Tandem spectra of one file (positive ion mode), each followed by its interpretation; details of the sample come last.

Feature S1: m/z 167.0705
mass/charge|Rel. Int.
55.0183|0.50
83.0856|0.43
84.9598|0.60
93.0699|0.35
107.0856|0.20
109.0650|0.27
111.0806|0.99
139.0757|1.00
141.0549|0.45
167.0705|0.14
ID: Composition C9H11O3+; not identified further. RT 2.1 min.
Peak formulas, by exact mass: m/z 167.0705 C9H11O3+ precursor | m/z 141.0549 C7H9O3+ loss of C2H2 | m/z 139.0757 C8H11O2+ loss of CO | m/z 111.0806 C7H11O+ loss of C2O2 | m/z 109.0650 C7H9O+ loss of C2H2O2 | m/z 93.0699 C7H9+ loss of C2H2O3 | m/z 83.0856 C6H11+ loss of C3O3 | m/z 55.0183 C3H3O+

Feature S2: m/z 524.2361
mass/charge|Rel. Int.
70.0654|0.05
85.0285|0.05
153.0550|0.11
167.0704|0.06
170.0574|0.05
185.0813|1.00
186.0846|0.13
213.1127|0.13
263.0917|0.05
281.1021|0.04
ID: Ion C22H38NO13+, likely [M+NH4]+ of C22H34O13; structure open. RT 2.1 min.
Peak formulas, by exact mass: m/z 281.1021 C14H17O6+ | m/z 263.0917 C14H15O5+ | m/z 213.1127 C11H17O4+ | m/z 185.0813 C9H13O4+ | m/z 167.0704 C9H11O3+ | m/z 153.0550 C8H9O3+ | m/z 85.0285 C4H5O2+

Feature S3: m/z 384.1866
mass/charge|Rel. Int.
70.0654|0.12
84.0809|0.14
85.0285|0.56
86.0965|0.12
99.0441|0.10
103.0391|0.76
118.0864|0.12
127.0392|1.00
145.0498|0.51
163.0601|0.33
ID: Ion C15H30NO10+, likely [M+NH4]+ of C15H26O10; structure open. RT 2.1 min.
Ranked candidates for C15H26O10 [M+NH4]+: CC(C)OC1OC(COC(=O)CC(C)(O)CC(=O)O)C(O)C(O)C1O, p=22% | CC(C)OC1OC(CO)C(OC(=O)CC(C)(O)CC(=O)O)C(O)C1O, p=13% | something else, p=65%
Peak formulas, by exact mass: m/z 163.0601 C6H11O5+ | m/z 145.0498 C6H9O4+ | m/z 127.0392 C6H7O3+ | m/z 103.0391 C4H7O3+ | m/z 99.0441 C5H7O2+ | m/z 85.0285 C4H5O2+

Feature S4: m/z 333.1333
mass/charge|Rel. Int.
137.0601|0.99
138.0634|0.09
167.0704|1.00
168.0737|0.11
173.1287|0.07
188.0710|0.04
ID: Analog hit: Epiafzelechin Trimethyl Ether | COc1ccc(C2Oc3cc(OC)cc(OC)c3CC2O)cc1 | [M+H]+ | delta +15.9949 | +O. Likely C18H20O6, observed as [M+H]+. The scaffold is a hypothesis. RT 2.2 min.
Peak formulas, by exact mass: m/z 167.0704 C9H11O3+ | m/z 137.0601 C8H9O2+

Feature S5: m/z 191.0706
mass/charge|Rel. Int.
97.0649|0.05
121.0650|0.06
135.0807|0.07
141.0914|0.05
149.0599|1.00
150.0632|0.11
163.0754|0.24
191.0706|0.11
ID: Composition C11H11O3+; not identified further. May be an in-source fragment. RT 2.3 min.
Peak formulas, by exact mass: m/z 191.0706 C11H11O3+ precursor | m/z 163.0754 C10H11O2+ loss of CO | m/z 149.0599 C9H9O2+ loss of C2H2O | m/z 135.0807 C9H11O+ loss of C2O2 | m/z 121.0650 C8H9O+ loss of C3H2O2

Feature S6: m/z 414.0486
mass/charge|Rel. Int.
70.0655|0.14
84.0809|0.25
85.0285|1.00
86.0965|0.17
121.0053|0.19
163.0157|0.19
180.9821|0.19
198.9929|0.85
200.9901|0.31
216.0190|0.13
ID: Composition C12H23Cl3NO8+; not identified further. Likely class: Organooxygen compounds. RT 2.4 min.
Peak formulas, by exact mass: m/z 216.0190 C6H12Cl2NO3+ | m/z 198.9929 C6H9Cl2O3+ | m/z 180.9821 C6H7Cl2O2+ | m/z 163.0157 C6H8ClO3+ | m/z 121.0053 C4H6ClO2+ | m/z 85.0285 C4H5O2+

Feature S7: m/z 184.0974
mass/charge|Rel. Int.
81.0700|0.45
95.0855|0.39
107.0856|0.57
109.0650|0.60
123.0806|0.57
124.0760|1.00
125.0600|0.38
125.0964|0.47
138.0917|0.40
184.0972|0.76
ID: Composition C9H14NO3+; not identified further. RT 2.5 min.
Peak formulas, by exact mass: m/z 184.0972 C9H14NO3+ precursor | m/z 138.0917 C8H12NO+ loss of CH2O2 | m/z 125.0964 C8H13O+ loss of CHNO2 | m/z 125.0600 C7H9O2+ loss of C2H5NO | m/z 124.0760 C7H10NO+ loss of C2H4O2 | m/z 123.0806 C8H11O+ loss of CH3NO2 | m/z 109.0650 C7H9O+ loss of C2H5NO2 | m/z 107.0856 C8H11+ loss of CH3NO3 | m/z 95.0855 C7H11+ loss of C2H3NO3 | m/z 81.0700 C6H9+

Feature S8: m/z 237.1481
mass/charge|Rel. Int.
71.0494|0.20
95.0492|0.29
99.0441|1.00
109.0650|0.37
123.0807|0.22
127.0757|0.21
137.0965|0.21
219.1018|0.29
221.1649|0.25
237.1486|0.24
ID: Composition C14H21O3+; not identified further. RT 2.7 min.
Ranked candidates for C14H20O3 [M+H]+: CC(=O)C=C(C)C12OOC(C=C1C)CC2(C)C, p=17% | something else, p=83%
Peak formulas, by exact mass: m/z 237.1486 C14H21O3+ precursor | m/z 137.0965 C9H13O+ | m/z 127.0757 C7H11O2+ | m/z 123.0807 C8H11O+ | m/z 109.0650 C7H9O+ | m/z 99.0441 C5H7O2+ | m/z 95.0492 C6H7O+ | m/z 71.0494 C4H7O+

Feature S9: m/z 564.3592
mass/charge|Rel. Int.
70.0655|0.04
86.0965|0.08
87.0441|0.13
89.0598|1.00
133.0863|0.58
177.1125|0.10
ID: Composition C24H54NO13+; not identified further. RT 2.7 min.
Peak formulas, by exact mass: m/z 177.1125 C8H17O4+ | m/z 133.0863 C6H13O3+ | m/z 89.0598 C4H9O2+ | m/z 87.0441 C4H7O2+

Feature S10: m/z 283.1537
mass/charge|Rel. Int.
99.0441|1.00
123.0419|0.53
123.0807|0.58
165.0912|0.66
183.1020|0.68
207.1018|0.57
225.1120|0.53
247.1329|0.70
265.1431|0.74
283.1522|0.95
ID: Not annotated. RT 2.7 min.

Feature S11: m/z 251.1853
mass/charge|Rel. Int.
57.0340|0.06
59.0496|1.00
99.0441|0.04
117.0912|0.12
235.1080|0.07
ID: Ion C12H27O5+, likely [M+H]+ of C12H26O5; structure open. RT 2.8 min.
Ranked candidates for C12H26O5 [M+H]+: Tetrapropylene glycol, CC(O)COC(C)COC(C)COC(C)CO, p=48% | CC(O)COCC(C)OC(C)COCC(C)O, p=5% | 1-[2-[2-(2-hydroxypropoxy)propoxy]propoxy]propan-2-ol, CC(O)COCC(C)OCC(C)OCC(C)O, p=4% | CC(O)COC(C)COCC(C)OCC(C)O, p=4% | something else, p=39%
Peak formulas, by exact mass: m/z 117.0912 C6H13O2+ | m/z 99.0441 C5H7O2+ | m/z 59.0496 C3H7O+ | m/z 57.0340 C3H5O+

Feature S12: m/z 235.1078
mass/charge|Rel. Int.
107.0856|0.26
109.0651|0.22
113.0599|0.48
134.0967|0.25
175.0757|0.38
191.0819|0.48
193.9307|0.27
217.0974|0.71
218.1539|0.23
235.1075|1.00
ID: Ion C12H15N2O3+, likely [M+H]+ of C12H14N2O3; structure open. RT 2.8 min.
Peak formulas, by exact mass: m/z 235.1075 C12H15N2O3+ precursor | m/z 217.0974 C12H13N2O2+ loss of H2O | m/z 191.0819 C10H11N2O2+ loss of C2H4O | m/z 175.0757 C11H11O2+ loss of CH4N2O | m/z 134.0967 C9H12N+ | m/z 113.0599 C6H9O2+ | m/z 109.0651 C7H9O+ | m/z 107.0856 C8H11+

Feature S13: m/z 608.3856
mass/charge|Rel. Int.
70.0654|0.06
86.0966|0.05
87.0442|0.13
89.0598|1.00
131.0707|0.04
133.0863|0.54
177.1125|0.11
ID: Composition C26H58NO14+; not identified further. Likely class: Organooxygen compounds. RT 2.8 min.
Peak formulas, by exact mass: m/z 177.1125 C8H17O4+ | m/z 133.0863 C6H13O3+ | m/z 131.0707 C6H11O3+ | m/z 89.0598 C4H9O2+ | m/z 87.0442 C4H7O2+

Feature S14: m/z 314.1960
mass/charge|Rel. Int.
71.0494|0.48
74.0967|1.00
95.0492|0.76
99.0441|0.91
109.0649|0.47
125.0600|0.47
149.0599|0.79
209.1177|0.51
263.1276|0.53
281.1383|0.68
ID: Tentative composition C16H28NO5+. RT 2.8 min.
Peak formulas, by exact mass: m/z 209.1177 C12H17O3+ | m/z 149.0599 C9H9O2+ | m/z 125.0600 C7H9O2+ | m/z 109.0649 C7H9O+ | m/z 99.0441 C5H7O2+ | m/z 95.0492 C6H7O+ | m/z 71.0494 C4H7O+

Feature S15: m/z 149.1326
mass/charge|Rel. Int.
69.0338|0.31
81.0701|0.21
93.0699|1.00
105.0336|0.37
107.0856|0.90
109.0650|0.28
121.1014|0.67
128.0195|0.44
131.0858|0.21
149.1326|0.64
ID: Composition C11H17+; not identified further. RT 2.9 min.
Peak formulas, by exact mass: m/z 149.1326 C11H17+ precursor | m/z 121.1014 C9H13+ loss of C2H4 | m/z 107.0856 C8H11+ loss of C3H6 | m/z 93.0699 C7H9+ loss of C4H8 | m/z 81.0701 C6H9+ loss of C5H8

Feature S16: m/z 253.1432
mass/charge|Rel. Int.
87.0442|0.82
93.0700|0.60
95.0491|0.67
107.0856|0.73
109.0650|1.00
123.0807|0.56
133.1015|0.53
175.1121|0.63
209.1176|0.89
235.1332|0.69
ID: Composition C14H21O4+; not identified further. RT 2.9 min.
Peak formulas, by exact mass: m/z 235.1332 C14H19O3+ loss of H2O | m/z 209.1176 C12H17O3+ loss of C2H4O | m/z 175.1121 C12H15O+ loss of C2H6O3 | m/z 133.1015 C10H13+ | m/z 123.0807 C8H11O+ | m/z 109.0650 C7H9O+ | m/z 107.0856 C8H11+ | m/z 95.0491 C6H7O+ | m/z 93.0700 C7H9+ | m/z 87.0442 C4H7O2+

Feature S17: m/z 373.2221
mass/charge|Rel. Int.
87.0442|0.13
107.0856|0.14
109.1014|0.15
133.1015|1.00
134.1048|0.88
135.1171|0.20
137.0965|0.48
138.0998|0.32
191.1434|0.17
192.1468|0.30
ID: Ion C19H33O7+, likely [M+H]+ of C19H32O7; structure open. RT 2.9 min.
Peak formulas, by exact mass: m/z 191.1434 C13H19O+ | m/z 137.0965 C9H13O+ | m/z 135.1171 C10H15+ | m/z 133.1015 C10H13+ | m/z 109.1014 C8H13+ | m/z 107.0856 C8H11+ | m/z 87.0442 C4H7O2+

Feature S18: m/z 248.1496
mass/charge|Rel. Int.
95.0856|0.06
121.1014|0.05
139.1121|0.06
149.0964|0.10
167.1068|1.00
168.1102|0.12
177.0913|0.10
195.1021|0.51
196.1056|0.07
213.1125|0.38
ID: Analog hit: 4-Oxododecanedioic acid | O=C(O)CCCCCCCC(=O)CCC(=O)O | [M+NH4]+ | delta -14.0157 | -CH2. Formula C11H18O5, [M+NH4]+. The formula is firmer than the structure. RT 2.9 min.
Peak formulas, by exact mass: m/z 213.1125 C11H17O4+ loss of H2O + NH3 | m/z 195.1021 C11H15O3+ loss of 2 H2O + NH3 | m/z 177.0913 C11H13O2+ loss of H9NO3 | m/z 167.1068 C10H15O2+ loss of CH7NO3 | m/z 149.0964 C10H13O+ loss of CH9NO4 | m/z 139.1121 C9H15O+ | m/z 121.1014 C9H13+ | m/z 95.0856 C7H11+

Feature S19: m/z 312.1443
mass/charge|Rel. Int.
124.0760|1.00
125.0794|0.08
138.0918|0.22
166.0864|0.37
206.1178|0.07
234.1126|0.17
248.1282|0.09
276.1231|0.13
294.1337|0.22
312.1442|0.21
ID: Composition C15H22NO6+; not identified further. RT 3.0 min.
Peak formulas, by exact mass: m/z 312.1442 C15H22NO6+ precursor | m/z 294.1337 C15H20NO5+ loss of H2O | m/z 276.1231 C15H18NO4+ loss of 2 H2O | m/z 248.1282 C14H18NO3+ loss of CH2O2 + H2O | m/z 234.1126 C13H16NO3+ loss of C2H6O3 | m/z 206.1178 C12H16NO2+ | m/z 166.0864 C9H12NO2+ | m/z 138.0918 C8H12NO+ | m/z 124.0760 C7H10NO+

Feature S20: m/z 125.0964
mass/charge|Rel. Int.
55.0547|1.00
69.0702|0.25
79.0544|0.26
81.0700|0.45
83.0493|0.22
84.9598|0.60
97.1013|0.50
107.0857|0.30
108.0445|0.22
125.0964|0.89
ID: Composition C8H13O+; not identified further. RT 3.1 min.
Peak formulas, by exact mass: m/z 125.0964 C8H13O+ precursor | m/z 107.0857 C8H11+ loss of H2O | m/z 97.1013 C7H13+ loss of CO | m/z 83.0493 C5H7O+ loss of C3H6 | m/z 81.0700 C6H9+ loss of C2H4O | m/z 79.0544 C6H7+ loss of C2H6O | m/z 69.0702 C5H9+ loss of C3H4O | m/z 55.0547 C4H7+ loss of C4H6O

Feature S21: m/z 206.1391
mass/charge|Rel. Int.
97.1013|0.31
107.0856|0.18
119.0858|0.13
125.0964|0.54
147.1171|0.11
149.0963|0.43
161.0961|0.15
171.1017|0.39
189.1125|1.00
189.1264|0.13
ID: Ion C9H20NO4+, likely [M+NH4]+ of C9H16O4; structure open. RT 3.1 min.
Ranked candidates for C9H16O4 [M+NH4]+: Azelaic acid, O=C(O)CCCCCCCC(=O)O, p=24% | something else, p=76%
Peak formulas, by exact mass: m/z 189.1125 C9H17O4+ loss of NH3 | m/z 171.1017 C9H15O3+ loss of H2O + NH3 | m/z 125.0964 C8H13O+ loss of CH7NO3 | m/z 107.0856 C8H11+ loss of CH9NO4 | m/z 97.1013 C7H13+

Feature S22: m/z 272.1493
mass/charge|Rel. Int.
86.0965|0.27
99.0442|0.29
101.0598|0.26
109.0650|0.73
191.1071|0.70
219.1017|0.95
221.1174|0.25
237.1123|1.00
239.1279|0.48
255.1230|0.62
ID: Composition C13H22NO5+; not identified further. RT 3.1 min.
Peak formulas, by exact mass: m/z 255.1230 C13H19O5+ loss of NH3 | m/z 237.1123 C13H17O4+ loss of H2O + NH3 | m/z 219.1017 C13H15O3+ loss of 2 H2O + NH3 | m/z 191.1071 C12H15O2+ loss of CH7NO3 | m/z 109.0650 C7H9O+ | m/z 101.0598 C5H9O2+ | m/z 99.0442 C5H7O2+

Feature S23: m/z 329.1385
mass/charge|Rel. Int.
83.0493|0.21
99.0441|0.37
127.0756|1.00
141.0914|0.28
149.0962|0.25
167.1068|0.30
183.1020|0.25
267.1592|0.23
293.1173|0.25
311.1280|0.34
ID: Composition C19H21O5+; not identified further. RT 3.1 min.
Peak formulas, by exact mass: m/z 311.1280 C19H19O4+ loss of H2O | m/z 293.1173 C19H17O3+ loss of 2 H2O | m/z 183.1020 C10H15O3+ | m/z 167.1068 C10H15O2+ | m/z 149.0962 C10H13O+ | m/z 141.0914 C8H13O2+ | m/z 127.0756 C7H11O2+ | m/z 99.0441 C5H7O2+ | m/z 83.0493 C5H7O+

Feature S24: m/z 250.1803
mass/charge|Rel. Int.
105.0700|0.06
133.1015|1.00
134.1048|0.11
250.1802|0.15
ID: Composition C15H24NO2+; not identified further. RT 3.1 min.
Peak formulas, by exact mass: m/z 250.1802 C15H24NO2+ precursor | m/z 133.1015 C10H13+ | m/z 105.0700 C8H9+

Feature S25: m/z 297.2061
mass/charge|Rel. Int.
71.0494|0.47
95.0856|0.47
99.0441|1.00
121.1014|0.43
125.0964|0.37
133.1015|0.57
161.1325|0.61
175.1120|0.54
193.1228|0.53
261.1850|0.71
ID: Composition C17H29O4+; not identified further. RT 3.1 min.
Peak formulas, by exact mass: m/z 261.1850 C17H25O2+ loss of 2 H2O | m/z 193.1228 C12H17O2+ | m/z 161.1325 C12H17+ | m/z 133.1015 C10H13+ | m/z 125.0964 C8H13O+ | m/z 121.1014 C9H13+ | m/z 99.0441 C5H7O2+ | m/z 95.0856 C7H11+ | m/z 71.0494 C4H7O+

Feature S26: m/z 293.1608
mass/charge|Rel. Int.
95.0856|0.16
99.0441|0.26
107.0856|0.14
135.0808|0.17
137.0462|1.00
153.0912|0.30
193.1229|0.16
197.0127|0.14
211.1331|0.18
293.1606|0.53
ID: Best formula C14H20N4O3 as [M+H]+; not identified further. RT 3.2 min.
Peak formulas, by exact mass: m/z 293.1606 C14H21N4O3+ precursor | m/z 211.1331 C12H19O3+ loss of C2H2N4 | m/z 193.1229 C12H17O2+ | m/z 153.0912 C9H13O2+ | m/z 137.0462 C5H5N4O+ | m/z 135.0808 C9H11O+ | m/z 107.0856 C8H11+ | m/z 99.0441 C5H7O2+ | m/z 95.0856 C7H11+

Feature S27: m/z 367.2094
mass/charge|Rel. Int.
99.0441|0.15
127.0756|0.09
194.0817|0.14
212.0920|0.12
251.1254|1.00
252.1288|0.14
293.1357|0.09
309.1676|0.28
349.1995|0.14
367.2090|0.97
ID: Ion C18H32NaO6+, likely [M+Na]+ of C18H32O6; structure open. This ion alone may not settle the call. RT 3.2 min.
Peak formulas, by exact mass: m/z 367.2090 C18H32NaO6+ precursor | m/z 349.1995 C18H30NaO5+ loss of H2O | m/z 309.1676 C15H26NaO5+ loss of C3H6O | m/z 293.1357 C14H22NaO5+ loss of C4H10O | m/z 251.1254 C12H20NaO4+ | m/z 127.0756 C7H11O2+ | m/z 99.0441 C5H7O2+

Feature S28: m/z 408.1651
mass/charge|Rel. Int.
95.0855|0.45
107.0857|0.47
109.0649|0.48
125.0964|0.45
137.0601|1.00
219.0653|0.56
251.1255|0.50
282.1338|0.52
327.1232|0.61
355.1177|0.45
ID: Composition C20H26NO8+; not identified further. RT 3.2 min.
Peak formulas, by exact mass: m/z 355.1177 C20H19O6+ loss of 2 H2O + NH3 | m/z 327.1232 C19H19O5+ loss of CH7NO3 | m/z 282.1338 C14H20NO5+ | m/z 219.0653 C12H11O4+ | m/z 137.0601 C8H9O2+ | m/z 125.0964 C8H13O+ | m/z 109.0649 C7H9O+ | m/z 107.0857 C8H11+ | m/z 95.0855 C7H11+

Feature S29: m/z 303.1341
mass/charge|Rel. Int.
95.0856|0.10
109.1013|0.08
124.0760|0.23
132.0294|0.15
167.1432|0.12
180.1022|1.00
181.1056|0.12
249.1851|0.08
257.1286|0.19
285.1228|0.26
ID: Composition C16H19N2O4+; not identified further. RT 3.3 min.
Peak formulas, by exact mass: m/z 285.1228 C16H17N2O3+ loss of H2O | m/z 257.1286 C15H17N2O2+ loss of CH2O2 | m/z 180.1022 C10H14NO2+ | m/z 132.0294 C4H6NO4+ | m/z 124.0760 C7H10NO+ | m/z 109.1013 C8H13+ | m/z 95.0856 C7H11+

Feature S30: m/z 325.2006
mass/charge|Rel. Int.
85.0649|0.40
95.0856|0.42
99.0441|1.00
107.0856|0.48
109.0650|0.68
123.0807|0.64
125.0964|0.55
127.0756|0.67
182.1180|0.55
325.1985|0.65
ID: Unassigned. RT 3.3 min.

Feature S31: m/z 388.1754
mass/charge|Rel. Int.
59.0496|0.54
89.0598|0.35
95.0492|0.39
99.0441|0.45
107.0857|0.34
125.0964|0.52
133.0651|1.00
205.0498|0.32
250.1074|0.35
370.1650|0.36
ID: Tentative composition C21H26NO6+. RT 3.3 min.
Peak formulas, by exact mass: m/z 370.1650 C21H24NO5+ loss of H2O | m/z 250.1074 C13H16NO4+ | m/z 205.0498 C11H9O4+ | m/z 133.0651 C9H9O+ | m/z 125.0964 C8H13O+ | m/z 107.0857 C8H11+ | m/z 99.0441 C5H7O2+ | m/z 95.0492 C6H7O+ | m/z 59.0496 C3H7O+

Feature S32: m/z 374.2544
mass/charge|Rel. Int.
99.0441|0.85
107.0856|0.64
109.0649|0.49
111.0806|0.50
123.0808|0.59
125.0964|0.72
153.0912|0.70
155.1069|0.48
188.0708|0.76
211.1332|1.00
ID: Composition C19H36NO6+; not identified further. RT 3.3 min.
Peak formulas, by exact mass: m/z 211.1332 C12H19O3+ | m/z 188.0708 C11H10NO2+ | m/z 155.1069 C9H15O2+ | m/z 153.0912 C9H13O2+ | m/z 125.0964 C8H13O+ | m/z 123.0808 C8H11O+ | m/z 111.0806 C7H11O+ | m/z 109.0649 C7H9O+ | m/z 107.0856 C8H11+ | m/z 99.0441 C5H7O2+

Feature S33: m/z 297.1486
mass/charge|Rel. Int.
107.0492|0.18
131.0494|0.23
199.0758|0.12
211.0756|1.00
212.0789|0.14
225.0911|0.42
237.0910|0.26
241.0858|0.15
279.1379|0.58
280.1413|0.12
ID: Composition C19H21O3+; not identified further. RT 3.3 min.
Peak formulas, by exact mass: m/z 279.1379 C19H19O2+ loss of H2O | m/z 241.0858 C15H13O3+ loss of C4H8 | m/z 237.0910 C16H13O2+ loss of C3H8O | m/z 225.0911 C15H13O2+ loss of C4H8O | m/z 211.0756 C14H11O2+ loss of C5H10O | m/z 199.0758 C13H11O2+ loss of C6H10O | m/z 131.0494 C9H7O+ | m/z 107.0492 C7H7O+

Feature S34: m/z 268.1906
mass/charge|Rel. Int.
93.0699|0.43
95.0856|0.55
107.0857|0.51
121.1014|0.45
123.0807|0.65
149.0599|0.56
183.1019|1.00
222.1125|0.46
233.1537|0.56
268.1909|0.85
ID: Ion C15H26NO3+, likely [M+NH4]+ of C15H22O3; structure open. RT 3.4 min.
Peak formulas, by exact mass: m/z 268.1909 C15H26NO3+ precursor | m/z 233.1537 C15H21O2+ loss of H2O + NH3 | m/z 183.1019 C10H15O3+ loss of C5H11N | m/z 123.0807 C8H11O+ | m/z 121.1014 C9H13+ | m/z 107.0857 C8H11+ | m/z 95.0856 C7H11+ | m/z 93.0699 C7H9+

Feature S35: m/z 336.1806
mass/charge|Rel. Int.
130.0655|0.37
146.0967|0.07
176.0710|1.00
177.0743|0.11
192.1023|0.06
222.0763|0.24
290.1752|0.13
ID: Ion C18H26NO5+, likely [M+H]+ of C18H25NO5; structure open. Likely class: Carboxylic acids and derivatives. RT 3.4 min.
Ranked candidates for C18H25NO5 [M+H]+: CCCCCC(=O)CC(NC(Cc1ccccc1)C(=O)O)C(=O)O (in silico), p=17% | something else, p=83%
Peak formulas, by exact mass: m/z 290.1752 C17H24NO3+ loss of CH2O2 | m/z 222.0763 C11H12NO4+ | m/z 192.1023 C11H14NO2+ | m/z 176.0710 C10H10NO2+ | m/z 146.0967 C10H12N+ | m/z 130.0655 C9H8N+

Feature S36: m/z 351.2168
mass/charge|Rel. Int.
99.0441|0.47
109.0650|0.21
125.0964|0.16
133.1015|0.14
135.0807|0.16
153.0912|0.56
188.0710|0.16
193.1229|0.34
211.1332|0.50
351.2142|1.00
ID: No annotation. RT 3.5 min.

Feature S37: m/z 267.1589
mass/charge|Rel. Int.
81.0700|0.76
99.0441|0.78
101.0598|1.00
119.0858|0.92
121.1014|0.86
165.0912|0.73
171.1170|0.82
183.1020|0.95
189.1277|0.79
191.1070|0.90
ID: No confident match or formula. RT 3.5 min.

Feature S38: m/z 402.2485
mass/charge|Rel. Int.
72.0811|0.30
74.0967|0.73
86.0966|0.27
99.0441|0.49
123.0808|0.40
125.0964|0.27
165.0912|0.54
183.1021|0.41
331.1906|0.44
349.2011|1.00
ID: Composition C20H36NO7+; not identified further. RT 3.5 min.
Peak formulas, by exact mass: m/z 349.2011 C20H29O5+ loss of 2 H2O + NH3 | m/z 331.1906 C20H27O4+ loss of H9NO3 | m/z 183.1021 C10H15O3+ | m/z 165.0912 C10H13O2+ | m/z 125.0964 C8H13O+ | m/z 123.0808 C8H11O+ | m/z 99.0441 C5H7O2+

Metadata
Organism: Homo sapiens
Instrument: Q Exactive
Study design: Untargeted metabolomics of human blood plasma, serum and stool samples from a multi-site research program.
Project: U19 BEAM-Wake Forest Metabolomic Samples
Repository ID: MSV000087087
